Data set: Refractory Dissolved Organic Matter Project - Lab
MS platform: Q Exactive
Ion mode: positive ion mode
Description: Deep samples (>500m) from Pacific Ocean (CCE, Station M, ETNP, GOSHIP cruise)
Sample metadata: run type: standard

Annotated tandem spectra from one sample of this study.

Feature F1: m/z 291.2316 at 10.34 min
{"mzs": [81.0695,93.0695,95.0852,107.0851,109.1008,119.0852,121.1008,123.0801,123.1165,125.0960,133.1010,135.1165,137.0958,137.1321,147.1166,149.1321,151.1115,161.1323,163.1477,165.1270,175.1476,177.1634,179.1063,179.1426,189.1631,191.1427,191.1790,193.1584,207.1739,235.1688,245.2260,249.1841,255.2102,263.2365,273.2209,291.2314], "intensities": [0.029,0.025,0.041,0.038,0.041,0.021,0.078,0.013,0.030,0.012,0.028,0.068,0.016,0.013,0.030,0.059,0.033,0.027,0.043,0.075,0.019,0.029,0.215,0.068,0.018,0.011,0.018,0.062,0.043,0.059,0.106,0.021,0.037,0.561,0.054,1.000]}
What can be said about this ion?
Composition C19H31O2+; not identified further. (p = 1.00).
Peak assignments: m/z 81.0695 C6H9+; m/z 93.0695 C7H9+; m/z 95.0852 C7H11+; m/z 107.0851 C8H11+; m/z 109.1008 C8H13+; m/z 121.1008 C9H13+; m/z 123.1165 C9H15+; m/z 133.1010 C10H13+; m/z 135.1165 C10H15+; m/z 147.1166 C11H15+; m/z 149.1321 C11H17+; m/z 151.1115 C10H15O+; m/z 161.1323 C12H17+; m/z 163.1477 C12H19+; m/z 165.1270 C11H17O+; m/z 177.1634 C13H21+; m/z 179.1063 C11H15O2+; m/z 179.1426 C12H19O+; m/z 193.1584 C13H21O+; m/z 207.1739 C14H23O+; m/z 235.1688 C15H23O2+; m/z 245.2260 C18H29+; m/z 255.2102 C19H27+; m/z 263.2365 C18H31O+; m/z 273.2209 C19H29O+; m/z 291.2314 precursor

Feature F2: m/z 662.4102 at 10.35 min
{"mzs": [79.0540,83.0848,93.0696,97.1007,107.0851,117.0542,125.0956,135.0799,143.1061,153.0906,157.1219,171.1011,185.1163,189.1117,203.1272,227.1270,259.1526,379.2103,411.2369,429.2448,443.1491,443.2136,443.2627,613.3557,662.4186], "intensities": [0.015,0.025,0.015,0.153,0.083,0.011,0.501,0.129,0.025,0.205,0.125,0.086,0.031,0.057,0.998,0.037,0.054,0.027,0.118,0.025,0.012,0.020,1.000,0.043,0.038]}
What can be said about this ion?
Ion C33H60NO12+, likely [M+NH4]+ of C33H56O12; structure open. (p = 0.99).
Candidates for C33H56O12 [M+NH4]+, with the chance of each: COC(=O)CCCCCCCC(=O)OCC(COC(=O)CCCCCCCC(=O)OC)OC(=O)CCCCCCCC(=O)OC (in silico): 0.17; not listed: 0.83
Peak assignments: m/z 97.1007 C7H13+; m/z 107.0851 C8H11+; m/z 125.0956 C8H13O+; m/z 135.0799 C9H11O+; m/z 153.0906 C9H13O2+; m/z 157.1219 C9H17O2+; m/z 171.1011 C9H15O3+; m/z 189.1117 C9H17O4+; m/z 203.1272 C10H19O4+; m/z 259.1526 C13H23O5+; m/z 411.2369 C22H35O7+; m/z 443.2627 C23H39O8+; m/z 613.3557 C32H53O11+

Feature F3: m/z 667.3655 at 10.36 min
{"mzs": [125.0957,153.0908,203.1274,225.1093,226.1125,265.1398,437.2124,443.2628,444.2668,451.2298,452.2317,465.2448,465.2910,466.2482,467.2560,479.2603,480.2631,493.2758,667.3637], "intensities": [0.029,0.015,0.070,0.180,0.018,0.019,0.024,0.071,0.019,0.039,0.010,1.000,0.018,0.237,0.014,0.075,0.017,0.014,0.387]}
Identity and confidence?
Ion C33H56NaO12+, likely [M+Na]+ of C33H56O12; structure open. (p = 0.96).
Candidates for C33H56O12 [M+Na]+, with the chance of each: COC(=O)CCCCCCCC(=O)OCC(COC(=O)CCCCCCCC(=O)OC)OC(=O)CCCCCCCC(=O)OC (in silico): 0.20; not listed: 0.80
Peak assignments: m/z 203.1274 C10H19O4+; m/z 225.1093 C10H18NaO4+; m/z 443.2628 C23H39O8+; m/z 465.2448 C23H38NaO8+; m/z 479.2603 C24H40NaO8+; m/z 667.3637 precursor

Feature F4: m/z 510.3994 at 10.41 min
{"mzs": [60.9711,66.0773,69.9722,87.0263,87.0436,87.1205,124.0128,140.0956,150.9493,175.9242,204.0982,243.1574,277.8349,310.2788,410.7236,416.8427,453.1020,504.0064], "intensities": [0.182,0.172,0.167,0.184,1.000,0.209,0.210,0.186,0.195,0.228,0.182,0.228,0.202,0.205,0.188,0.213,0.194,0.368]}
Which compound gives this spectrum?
Unknown.

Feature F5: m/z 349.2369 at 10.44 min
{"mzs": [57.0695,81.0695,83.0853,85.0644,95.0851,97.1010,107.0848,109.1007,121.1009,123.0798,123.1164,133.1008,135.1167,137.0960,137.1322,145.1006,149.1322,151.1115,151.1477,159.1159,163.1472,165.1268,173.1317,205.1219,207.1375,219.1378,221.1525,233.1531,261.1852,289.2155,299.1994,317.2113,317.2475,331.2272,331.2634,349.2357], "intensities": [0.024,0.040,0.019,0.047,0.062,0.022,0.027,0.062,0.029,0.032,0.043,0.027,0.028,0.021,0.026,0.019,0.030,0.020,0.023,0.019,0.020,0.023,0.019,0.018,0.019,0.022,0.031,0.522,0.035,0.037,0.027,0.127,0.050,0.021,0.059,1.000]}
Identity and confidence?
Composition C21H33O4+; not identified further. (p = 1.00).
Peak assignments: m/z 57.0695 C4H9+; m/z 81.0695 C6H9+; m/z 85.0644 C5H9O+; m/z 95.0851 C7H11+; m/z 97.1010 C7H13+; m/z 107.0848 C8H11+; m/z 109.1007 C8H13+; m/z 121.1009 C9H13+; m/z 123.0798 C8H11O+; m/z 123.1164 C9H15+; m/z 133.1008 C10H13+; m/z 135.1167 C10H15+; m/z 137.0960 C9H13O+; m/z 137.1322 C10H17+; m/z 149.1322 C11H17+; m/z 151.1477 C11H19+; m/z 165.1268 C11H17O+; m/z 219.1378 C14H19O2+; m/z 221.1525 C14H21O2+; m/z 233.1531 C15H21O2+; m/z 289.2155 C19H29O2+; m/z 299.1994 C20H27O2+; m/z 317.2113 C20H29O3+; m/z 349.2357 precursor

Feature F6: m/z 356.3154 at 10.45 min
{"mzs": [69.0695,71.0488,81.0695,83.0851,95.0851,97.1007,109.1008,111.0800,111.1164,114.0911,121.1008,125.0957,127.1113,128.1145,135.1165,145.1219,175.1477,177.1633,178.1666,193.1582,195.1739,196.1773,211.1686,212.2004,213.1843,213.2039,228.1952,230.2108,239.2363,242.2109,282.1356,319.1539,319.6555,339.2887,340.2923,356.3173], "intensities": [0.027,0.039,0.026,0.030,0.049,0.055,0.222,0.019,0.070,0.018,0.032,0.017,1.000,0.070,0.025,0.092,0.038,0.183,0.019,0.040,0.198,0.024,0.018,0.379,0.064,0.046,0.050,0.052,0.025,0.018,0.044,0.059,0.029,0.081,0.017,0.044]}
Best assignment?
Composition C21H42NO3+; not identified further. (p = 0.94).
Peak assignments: m/z 95.0851 C7H11+; m/z 97.1007 C7H13+; m/z 109.1008 C8H13+; m/z 111.1164 C8H15+; m/z 127.1113 C8H15O+; m/z 145.1219 C8H17O2+; m/z 177.1633 C13H21+; m/z 195.1739 C13H23O+; m/z 212.2004 C13H26NO+; m/z 213.1843 C13H25O2+; m/z 228.1952 C13H26NO2+; m/z 230.2108 C13H28NO2+; m/z 339.2887 C21H39O3+; m/z 356.3173 precursor

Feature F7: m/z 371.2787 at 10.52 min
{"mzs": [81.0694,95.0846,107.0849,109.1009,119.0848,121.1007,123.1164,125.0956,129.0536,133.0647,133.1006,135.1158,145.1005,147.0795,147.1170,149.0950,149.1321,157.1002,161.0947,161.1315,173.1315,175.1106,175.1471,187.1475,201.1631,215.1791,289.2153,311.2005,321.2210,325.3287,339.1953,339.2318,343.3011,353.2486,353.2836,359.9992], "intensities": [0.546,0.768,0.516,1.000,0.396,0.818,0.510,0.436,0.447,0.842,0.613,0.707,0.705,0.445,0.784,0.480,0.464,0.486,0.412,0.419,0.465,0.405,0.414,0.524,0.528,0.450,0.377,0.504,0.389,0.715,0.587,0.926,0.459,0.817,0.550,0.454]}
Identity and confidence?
Composition C21H39O5+; not identified further. (p = 0.90).
Peak assignments: m/z 81.0694 C6H9+; m/z 95.0846 C7H11+; m/z 107.0849 C8H11+; m/z 109.1009 C8H13+; m/z 119.0848 C9H11+; m/z 121.1007 C9H13+; m/z 123.1164 C9H15+; m/z 125.0956 C8H13O+; m/z 129.0536 C6H9O3+; m/z 133.0647 C9H9O+; m/z 133.1006 C10H13+; m/z 135.1158 C10H15+; m/z 145.1005 C11H13+; m/z 147.0795 C10H11O+; m/z 147.1170 C11H15+; m/z 149.0950 C10H13O+; m/z 149.1321 C11H17+; m/z 157.1002 C12H13+; m/z 161.0947 C11H13O+; m/z 161.1315 C12H17+; m/z 173.1315 C13H17+; m/z 175.1106 C12H15O+; m/z 175.1471 C13H19+; m/z 187.1475 C14H19+; m/z 201.1631 C15H21+; m/z 289.2153 C19H29O2+

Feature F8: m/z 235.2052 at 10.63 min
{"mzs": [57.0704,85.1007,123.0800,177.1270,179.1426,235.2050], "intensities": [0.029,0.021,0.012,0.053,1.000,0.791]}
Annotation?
Composition C16H27O+; not identified further. (p = 0.98).
Peak assignments: m/z 177.1270 C12H17O+; m/z 179.1426 C12H19O+; m/z 235.2050 precursor

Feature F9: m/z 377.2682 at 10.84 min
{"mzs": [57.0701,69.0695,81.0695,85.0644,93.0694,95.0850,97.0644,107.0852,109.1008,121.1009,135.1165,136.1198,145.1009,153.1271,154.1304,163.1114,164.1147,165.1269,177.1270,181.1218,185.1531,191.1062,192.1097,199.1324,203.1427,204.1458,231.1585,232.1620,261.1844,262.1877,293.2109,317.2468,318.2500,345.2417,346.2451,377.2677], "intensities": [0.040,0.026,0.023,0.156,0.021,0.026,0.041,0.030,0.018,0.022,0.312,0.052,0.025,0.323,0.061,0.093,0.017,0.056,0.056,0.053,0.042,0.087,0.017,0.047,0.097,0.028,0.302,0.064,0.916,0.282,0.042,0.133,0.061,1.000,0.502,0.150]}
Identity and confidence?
Ion C23H37O4+, likely [M+H]+ of C23H36O4; structure open. (p = 0.95).
Peak assignments: m/z 57.0701 C4H9+; m/z 85.0644 C5H9O+; m/z 97.0644 C6H9O+; m/z 135.1165 C10H15+; m/z 153.1271 C10H17O+; m/z 163.1114 C11H15O+; m/z 165.1269 C11H17O+; m/z 177.1270 C12H17O+; m/z 181.1218 C11H17O2+; m/z 185.1531 C11H21O2+; m/z 191.1062 C12H15O2+; m/z 199.1324 C11H19O3+; m/z 203.1427 C14H19O+; m/z 231.1585 C12H23O4+; m/z 261.1844 C17H25O2+; m/z 293.2109 C18H29O3+; m/z 317.2468 C21H33O2+; m/z 345.2417 C22H33O3+; m/z 377.2677 precursor

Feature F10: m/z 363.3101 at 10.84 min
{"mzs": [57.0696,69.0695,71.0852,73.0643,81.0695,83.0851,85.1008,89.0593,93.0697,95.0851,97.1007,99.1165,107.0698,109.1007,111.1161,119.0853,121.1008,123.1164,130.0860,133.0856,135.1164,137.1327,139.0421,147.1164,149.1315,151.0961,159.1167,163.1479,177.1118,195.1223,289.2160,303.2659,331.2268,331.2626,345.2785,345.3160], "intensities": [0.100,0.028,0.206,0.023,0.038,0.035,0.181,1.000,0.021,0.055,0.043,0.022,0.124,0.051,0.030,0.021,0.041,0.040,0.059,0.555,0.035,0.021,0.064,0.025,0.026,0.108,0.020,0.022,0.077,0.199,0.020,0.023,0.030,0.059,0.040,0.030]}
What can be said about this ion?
3,6,9,12-Tetraoxatetracosan-1-ol, CCCCCCCCCCCCOCCOCCOCCOCCO or a close isomer (C20H42O5, [M+H]+). (p = 0.90).
Candidates for C20H42O5 [M+H]+, with the chance of each: 3,6,9,12-Tetraoxatetracosan-1-ol, CCCCCCCCCCCCOCCOCCOCCOCCO: 0.43; not listed: 0.57
Peak assignments: m/z 57.0696 C4H9+; m/z 71.0852 C5H11+; m/z 85.1008 C6H13+; m/z 95.0851 C7H11+; m/z 97.1007 C7H13+; m/z 107.0698 C4H11O3+; m/z 109.1007 C8H13+; m/z 121.1008 C9H13+; m/z 123.1164 C9H15+; m/z 151.0961 C6H15O4+; m/z 195.1223 C8H19O5+

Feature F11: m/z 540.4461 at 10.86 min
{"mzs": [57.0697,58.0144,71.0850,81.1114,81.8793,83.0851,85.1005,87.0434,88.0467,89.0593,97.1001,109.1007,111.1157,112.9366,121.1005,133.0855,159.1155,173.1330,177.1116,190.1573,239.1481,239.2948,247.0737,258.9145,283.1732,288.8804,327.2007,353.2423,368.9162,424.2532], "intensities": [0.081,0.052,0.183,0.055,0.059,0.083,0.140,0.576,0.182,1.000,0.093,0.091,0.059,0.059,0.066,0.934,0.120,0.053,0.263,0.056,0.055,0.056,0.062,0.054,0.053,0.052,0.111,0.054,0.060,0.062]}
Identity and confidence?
Ion C28H62NO8+, likely [M+NH4]+ of C28H58O8; structure open. Likely class: Organooxygen compounds. (p = 0.94).
Candidates for C28H58O8 [M+NH4]+, with the chance of each: CCCCCCCCCCCCCCOCCOCCOCCOCCOCCOCCOCCO: 0.53; not listed: 0.47
Peak assignments: m/z 57.0697 C4H9+; m/z 71.0850 C5H11+; m/z 83.0851 C6H11+; m/z 85.1005 C6H13+; m/z 87.0434 C4H7O2+; m/z 97.1001 C7H13+; m/z 109.1007 C8H13+; m/z 111.1157 C8H15+; m/z 121.1005 C9H13+; m/z 159.1155 C12H15+; m/z 239.1481 C10H23O6+; m/z 283.1732 C12H27O7+; m/z 327.2007 C14H31O8+

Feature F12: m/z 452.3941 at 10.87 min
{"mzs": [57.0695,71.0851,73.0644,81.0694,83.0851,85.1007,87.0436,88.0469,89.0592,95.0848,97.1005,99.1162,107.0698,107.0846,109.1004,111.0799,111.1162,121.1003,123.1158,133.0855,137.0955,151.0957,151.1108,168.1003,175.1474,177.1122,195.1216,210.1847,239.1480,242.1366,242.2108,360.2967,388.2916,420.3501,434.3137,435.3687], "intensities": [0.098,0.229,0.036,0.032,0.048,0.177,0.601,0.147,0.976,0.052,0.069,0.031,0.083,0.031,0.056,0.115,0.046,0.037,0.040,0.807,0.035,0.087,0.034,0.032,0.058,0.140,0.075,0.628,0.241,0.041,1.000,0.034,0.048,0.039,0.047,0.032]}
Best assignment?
Composition C24H54NO6+; not identified further. Likely class: Organooxygen compounds. (p = 1.00).
Peak assignments: m/z 57.0695 C4H9+; m/z 71.0851 C5H11+; m/z 83.0851 C6H11+; m/z 85.1007 C6H13+; m/z 87.0436 C4H7O2+; m/z 95.0848 C7H11+; m/z 97.1005 C7H13+; m/z 107.0698 C4H11O3+; m/z 109.1004 C8H13+; m/z 111.0799 C7H11O+; m/z 111.1162 C8H15+; m/z 123.1158 C9H15+; m/z 151.0957 C6H15O4+; m/z 175.1474 C13H19+; m/z 195.1216 C8H19O5+; m/z 210.1847 C13H24NO+; m/z 239.1480 C10H23O6+; m/z 242.2108 C14H28NO2+

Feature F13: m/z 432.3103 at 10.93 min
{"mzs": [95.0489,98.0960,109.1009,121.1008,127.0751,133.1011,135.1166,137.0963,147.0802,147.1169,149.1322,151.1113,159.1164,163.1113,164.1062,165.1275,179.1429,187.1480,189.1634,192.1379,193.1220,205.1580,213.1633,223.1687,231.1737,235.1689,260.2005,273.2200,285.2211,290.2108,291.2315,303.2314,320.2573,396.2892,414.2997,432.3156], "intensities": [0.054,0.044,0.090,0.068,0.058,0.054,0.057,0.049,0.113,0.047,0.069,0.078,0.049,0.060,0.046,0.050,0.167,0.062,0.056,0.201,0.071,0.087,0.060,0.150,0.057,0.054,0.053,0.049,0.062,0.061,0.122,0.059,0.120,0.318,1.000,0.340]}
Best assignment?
Composition C26H42NO4+; not identified further. (p = 0.99).
Peak assignments: m/z 95.0489 C6H7O+; m/z 98.0960 C6H12N+; m/z 109.1009 C8H13+; m/z 121.1008 C9H13+; m/z 127.0751 C7H11O2+; m/z 133.1011 C10H13+; m/z 135.1166 C10H15+; m/z 137.0963 C9H13O+; m/z 147.0802 C10H11O+; m/z 147.1169 C11H15+; m/z 149.1322 C11H17+; m/z 151.1113 C10H15O+; m/z 159.1164 C12H15+; m/z 163.1113 C11H15O+; m/z 164.1062 C10H14NO+; m/z 165.1275 C11H17O+; m/z 179.1429 C12H19O+; m/z 187.1480 C14H19+; m/z 189.1634 C14H21+; m/z 192.1379 C12H18NO+; m/z 193.1220 C12H17O2+; m/z 205.1580 C14H21O+; m/z 213.1633 C16H21+; m/z 223.1687 C14H23O2+; m/z 231.1737 C16H23O+; m/z 235.1689 C15H23O2+; m/z 260.2005 C17H26NO+; m/z 273.2200 C19H29O+; m/z 285.2211 C20H29O+; m/z 290.2108 C18H28NO2+; m/z 291.2315 C19H31O2+; m/z 303.2314 C20H31O2+; m/z 320.2573 C20H34NO2+; m/z 396.2892 C26H38NO2+; m/z 414.2997 C26H40NO3+

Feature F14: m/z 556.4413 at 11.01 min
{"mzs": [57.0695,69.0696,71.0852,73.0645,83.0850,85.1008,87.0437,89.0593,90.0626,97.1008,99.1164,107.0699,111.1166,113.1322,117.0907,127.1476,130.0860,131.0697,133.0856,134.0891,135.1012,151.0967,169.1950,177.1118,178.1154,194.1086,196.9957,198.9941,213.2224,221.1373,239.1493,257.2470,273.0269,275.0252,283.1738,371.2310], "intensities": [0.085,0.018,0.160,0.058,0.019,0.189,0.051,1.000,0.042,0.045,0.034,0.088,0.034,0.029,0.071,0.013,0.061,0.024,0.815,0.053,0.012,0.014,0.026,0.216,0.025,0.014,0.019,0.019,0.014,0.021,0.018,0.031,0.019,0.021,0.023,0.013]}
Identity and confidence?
Composition C28H62NO9+; not identified further. (p = 1.00).
Peak assignments: m/z 57.0695 C4H9+; m/z 71.0852 C5H11+; m/z 73.0645 C4H9O+; m/z 85.1008 C6H13+; m/z 87.0437 C4H7O2+; m/z 89.0593 C4H9O2+; m/z 97.1008 C7H13+; m/z 107.0699 C4H11O3+; m/z 117.0907 C6H13O2+; m/z 133.0856 C6H13O3+; m/z 177.1118 C8H17O4+

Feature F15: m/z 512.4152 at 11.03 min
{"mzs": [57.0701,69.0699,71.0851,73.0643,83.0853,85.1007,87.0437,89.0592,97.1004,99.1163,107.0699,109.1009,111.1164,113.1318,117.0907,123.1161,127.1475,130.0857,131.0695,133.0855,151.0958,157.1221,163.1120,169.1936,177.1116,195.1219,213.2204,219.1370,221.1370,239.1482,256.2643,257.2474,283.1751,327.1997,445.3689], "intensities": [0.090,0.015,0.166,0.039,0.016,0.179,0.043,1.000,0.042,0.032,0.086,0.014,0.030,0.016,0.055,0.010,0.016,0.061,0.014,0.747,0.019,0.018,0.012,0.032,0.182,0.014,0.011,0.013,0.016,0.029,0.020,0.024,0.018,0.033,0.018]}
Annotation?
Composition C26H58NO8+; not identified further. (p = 0.99).
Peak assignments: m/z 57.0701 C4H9+; m/z 71.0851 C5H11+; m/z 85.1007 C6H13+; m/z 87.0437 C4H7O2+; m/z 89.0592 C4H9O2+; m/z 97.1004 C7H13+; m/z 107.0699 C4H11O3+; m/z 117.0907 C6H13O2+; m/z 133.0855 C6H13O3+; m/z 177.1116 C8H17O4+

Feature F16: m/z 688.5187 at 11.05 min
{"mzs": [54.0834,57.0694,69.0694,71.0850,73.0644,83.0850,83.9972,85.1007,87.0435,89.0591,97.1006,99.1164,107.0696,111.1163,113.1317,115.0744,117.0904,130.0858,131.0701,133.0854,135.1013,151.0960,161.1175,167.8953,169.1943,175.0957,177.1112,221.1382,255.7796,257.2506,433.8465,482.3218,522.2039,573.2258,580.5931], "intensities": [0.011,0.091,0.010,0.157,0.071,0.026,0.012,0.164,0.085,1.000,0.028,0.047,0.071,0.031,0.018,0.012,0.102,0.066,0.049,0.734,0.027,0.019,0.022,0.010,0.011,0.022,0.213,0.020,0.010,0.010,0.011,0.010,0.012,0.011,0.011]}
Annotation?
Ion C34H74NO12+, likely [M+NH4]+ of C34H70O12; structure open. Likely class: Organooxygen compounds. (p = 0.95).
Candidates for C34H70O12 [M+NH4]+, with the chance of each: CCCCCCCCCCCCOCCOCCOCCOCCOCCOCCOCCOCCOCCOCCOCCO: 0.30; not listed: 0.70
Peak assignments: m/z 57.0694 C4H9+; m/z 71.0850 C5H11+; m/z 73.0644 C4H9O+; m/z 85.1007 C6H13+; m/z 87.0435 C4H7O2+; m/z 89.0591 C4H9O2+; m/z 99.1164 C7H15+; m/z 107.0696 C4H11O3+; m/z 117.0904 C6H13O2+; m/z 131.0701 C6H11O3+; m/z 133.0854 C6H13O3+; m/z 177.1112 C8H17O4+

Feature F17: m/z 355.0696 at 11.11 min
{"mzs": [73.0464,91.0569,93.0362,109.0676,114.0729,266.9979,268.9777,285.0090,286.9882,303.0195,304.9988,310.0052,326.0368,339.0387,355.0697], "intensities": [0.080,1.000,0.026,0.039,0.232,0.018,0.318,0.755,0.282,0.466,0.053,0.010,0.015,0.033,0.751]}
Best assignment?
No annotation.

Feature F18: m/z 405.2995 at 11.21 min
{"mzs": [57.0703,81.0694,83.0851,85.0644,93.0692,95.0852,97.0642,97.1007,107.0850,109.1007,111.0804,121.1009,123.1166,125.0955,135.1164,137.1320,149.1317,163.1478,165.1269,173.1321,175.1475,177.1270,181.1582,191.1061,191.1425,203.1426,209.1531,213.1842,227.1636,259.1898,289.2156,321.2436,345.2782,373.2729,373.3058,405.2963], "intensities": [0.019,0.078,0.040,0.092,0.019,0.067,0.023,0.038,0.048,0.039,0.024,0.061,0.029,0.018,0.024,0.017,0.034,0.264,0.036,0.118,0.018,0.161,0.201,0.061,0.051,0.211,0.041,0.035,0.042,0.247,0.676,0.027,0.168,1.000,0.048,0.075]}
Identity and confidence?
Composition C25H41O4+; not identified further. (p = 0.97).
Peak assignments: m/z 81.0694 C6H9+; m/z 85.0644 C5H9O+; m/z 95.0852 C7H11+; m/z 107.0850 C8H11+; m/z 121.1009 C9H13+; m/z 163.1478 C12H19+; m/z 173.1321 C13H17+; m/z 177.1270 C12H17O+; m/z 181.1582 C12H21O+; m/z 191.1061 C12H15O2+; m/z 191.1425 C13H19O+; m/z 203.1426 C14H19O+; m/z 209.1531 C13H21O2+; m/z 227.1636 C13H23O3+; m/z 259.1898 C14H27O4+; m/z 289.2156 C19H29O2+; m/z 345.2782 C23H37O2+; m/z 373.2729 C24H37O3+; m/z 405.2963 precursor
